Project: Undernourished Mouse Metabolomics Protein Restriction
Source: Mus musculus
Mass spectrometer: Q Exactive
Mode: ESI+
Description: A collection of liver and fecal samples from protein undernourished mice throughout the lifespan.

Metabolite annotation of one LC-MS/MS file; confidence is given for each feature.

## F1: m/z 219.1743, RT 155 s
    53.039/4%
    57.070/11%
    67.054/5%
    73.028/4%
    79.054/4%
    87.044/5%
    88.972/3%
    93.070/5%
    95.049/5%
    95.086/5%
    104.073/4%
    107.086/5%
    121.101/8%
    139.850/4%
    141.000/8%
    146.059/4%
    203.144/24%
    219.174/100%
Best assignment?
The ion is C15H23O+. (p = 0.96).
Chance of each structure for C15H22O [M+H]+: Curlone, C=C1C=CC(C(C)CC(=O)C=C(C)C)CC1 (13%); CC(C=O)=CCCC1(C)C2CC=C(C)C1C2 (5%); none of these (82%)
Assigned peaks: 219.174 = precursor; 203.144 = C14H19O+; 121.101 = C9H13+; 107.086 = C8H11+; 95.086 = C7H11+; 95.049 = C6H7O+; 93.070 = C7H9+; 79.054 = C6H7+; 67.054 = C5H7+; 57.070 = C4H9+; 53.039 = C4H5+

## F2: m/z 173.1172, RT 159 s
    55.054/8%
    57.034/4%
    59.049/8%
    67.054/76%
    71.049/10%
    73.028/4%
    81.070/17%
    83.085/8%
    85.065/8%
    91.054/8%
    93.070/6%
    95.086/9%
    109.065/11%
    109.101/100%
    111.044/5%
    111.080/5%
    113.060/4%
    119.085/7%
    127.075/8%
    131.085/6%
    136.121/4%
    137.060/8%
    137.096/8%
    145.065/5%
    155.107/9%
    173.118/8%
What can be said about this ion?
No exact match. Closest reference: FA 9:2 ([M+H]+ 155.1067), shifted by +18.0106 (+H2O). Ion formula C9H17O3+. Reads as water added: a hydrated form, or a less dehydrated ion of the same compound. The scaffold is a hypothesis.
Assigned peaks: 173.118 = precursor; 155.107 = C9H15O2+; 137.096 = C9H13O+; 127.075 = C7H11O2+; 119.085 = C9H11+; 113.060 = C6H9O2+; 111.080 = C7H11O+; 109.101 = C8H13+; 109.065 = C7H9O+; 95.086 = C7H11+; 93.070 = C7H9+; 91.054 = C7H7+; 85.065 = C5H9O+; 83.085 = C6H11+; 81.070 = C6H9+; 71.049 = C4H7O+; 67.054 = C5H7+; 59.049 = C3H7O+; 57.034 = C3H5O+; 55.054 = C4H7+

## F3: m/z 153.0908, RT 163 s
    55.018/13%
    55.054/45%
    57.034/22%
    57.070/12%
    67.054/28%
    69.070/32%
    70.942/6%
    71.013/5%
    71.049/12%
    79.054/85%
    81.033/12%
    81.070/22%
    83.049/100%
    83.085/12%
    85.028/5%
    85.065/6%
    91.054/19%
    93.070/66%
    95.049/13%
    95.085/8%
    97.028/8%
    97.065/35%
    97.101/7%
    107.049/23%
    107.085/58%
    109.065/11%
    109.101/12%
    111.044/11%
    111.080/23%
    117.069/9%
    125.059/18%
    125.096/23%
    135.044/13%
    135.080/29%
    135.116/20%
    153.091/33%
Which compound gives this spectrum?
The ion is C9H13O2+. (p = 1.00).
Assigned peaks: 153.091 = precursor; 135.080 = C9H11O+; 125.096 = C8H13O+; 125.059 = C7H9O2+; 117.069 = C9H9+; 111.080 = C7H11O+; 111.044 = C6H7O2+; 109.101 = C8H13+; 109.065 = C7H9O+; 107.085 = C8H11+; 107.049 = C7H7O+; 97.101 = C7H13+; 97.065 = C6H9O+; 97.028 = C5H5O2+; 95.085 = C7H11+; 95.049 = C6H7O+; 93.070 = C7H9+; 91.054 = C7H7+; 85.065 = C5H9O+; 85.028 = C4H5O2+; 83.085 = C6H11+; 83.049 = C5H7O+; 81.070 = C6H9+; 81.033 = C5H5O+; 79.054 = C6H7+; 71.049 = C4H7O+; 71.013 = C3H3O2+; 69.070 = C5H9+; 67.054 = C5H7+; 57.070 = C4H9+; 57.034 = C3H5O+; 55.054 = C4H7+; 55.018 = C3H3O+

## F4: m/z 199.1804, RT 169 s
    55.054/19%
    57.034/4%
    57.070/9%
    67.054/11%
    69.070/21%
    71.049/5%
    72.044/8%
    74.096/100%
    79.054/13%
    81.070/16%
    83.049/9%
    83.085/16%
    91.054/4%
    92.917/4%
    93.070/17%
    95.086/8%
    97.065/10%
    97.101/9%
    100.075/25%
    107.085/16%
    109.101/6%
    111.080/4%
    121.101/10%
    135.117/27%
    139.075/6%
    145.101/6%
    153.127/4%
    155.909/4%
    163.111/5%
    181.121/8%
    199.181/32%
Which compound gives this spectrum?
C11H23N2O+; most likely C11H22N2O as [M+H]+. No structure assigned. Likely class: Organic carbonic acids and derivatives. (p = 0.91).
Chance of each structure for C11H22N2O [M+H]+: 3-cyclohexyl-1,1-diethylurea, CCN(CC)C(=O)NC1CCCCC1 (32%); none of these (68%)
Assigned peaks: 199.181 = precursor; 153.127 = C10H17O+; 135.117 = C10H15+; 121.101 = C9H13+; 111.080 = C7H11O+; 109.101 = C8H13+; 107.085 = C8H11+; 100.075 = C5H10NO+; 97.101 = C7H13+; 97.065 = C6H9O+; 95.086 = C7H11+; 93.070 = C7H9+; 91.054 = C7H7+; 83.085 = C6H11+; 83.049 = C5H7O+; 81.070 = C6H9+; 79.054 = C6H7+; 74.096 = C4H12N+; 72.044 = C3H6NO+; 71.049 = C4H7O+; 69.070 = C5H9+; 67.054 = C5H7+; 57.070 = C4H9+; 57.034 = C3H5O+; 55.054 = C4H7+

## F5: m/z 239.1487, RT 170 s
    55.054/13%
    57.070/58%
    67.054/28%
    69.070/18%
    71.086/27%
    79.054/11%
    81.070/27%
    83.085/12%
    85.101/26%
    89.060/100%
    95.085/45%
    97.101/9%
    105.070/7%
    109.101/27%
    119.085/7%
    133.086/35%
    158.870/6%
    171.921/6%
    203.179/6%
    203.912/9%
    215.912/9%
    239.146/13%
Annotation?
The ion is C10H23O6+. (p = 0.98).
Chance of each structure for C10H22O6 [M+H]+: pentaethylene glycol, OCCOCCOCCOCCOCCO (30%); none of these (70%)
Assigned peaks: 239.146 = precursor; 133.086 = C6H13O3+; 119.085 = C9H11+; 109.101 = C8H13+; 105.070 = C8H9+; 97.101 = C7H13+; 95.085 = C7H11+; 89.060 = C4H9O2+; 85.101 = C6H13+; 83.085 = C6H11+; 81.070 = C6H9+; 79.054 = C6H7+; 71.086 = C5H11+; 69.070 = C5H9+; 67.054 = C5H7+; 57.070 = C4H9+; 55.054 = C4H7+
